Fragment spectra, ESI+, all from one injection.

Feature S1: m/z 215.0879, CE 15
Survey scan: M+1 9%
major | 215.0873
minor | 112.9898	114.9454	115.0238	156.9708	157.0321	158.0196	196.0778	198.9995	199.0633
Unknown. Eluted at 3.9 min.

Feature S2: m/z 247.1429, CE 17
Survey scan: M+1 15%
major | 146.0594 [C9H8NO+]	188.0694 [C11H10NO2+]
minor | 115.0542 [C9H7+]	118.0651 [C8H8N+]	130.0642 [C9H8N+]	132.0793 [C9H10N+]	144.0810	159.0896	170.0595 [C11H8NO+]	201.1019 [C12H13N2O+]
The ion is C14H19N2O2+. Likely class: Carboxylic acids and derivatives. Confidence 1.00. Eluted at 4.1 min.

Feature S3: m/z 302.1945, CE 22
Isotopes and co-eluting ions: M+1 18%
major | 102.0907 [C5H12NO+]	123.1162 [C9H15+]	202.1071 [C9H16NO4+]
minor | 124.1197	128.1050	185.8816	227.8827	228.1194	242.9436	302.1951 [C15H28NO5+ (precursor)]
The ion is C15H28NO5+. Confidence 0.92. Eluted at 4.0 min.

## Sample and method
Sample origin: Homo sapiens
MS platform: Agilent 6550 QTOF
Method: RPLC positive mode
Material: follicular fluid
Sample: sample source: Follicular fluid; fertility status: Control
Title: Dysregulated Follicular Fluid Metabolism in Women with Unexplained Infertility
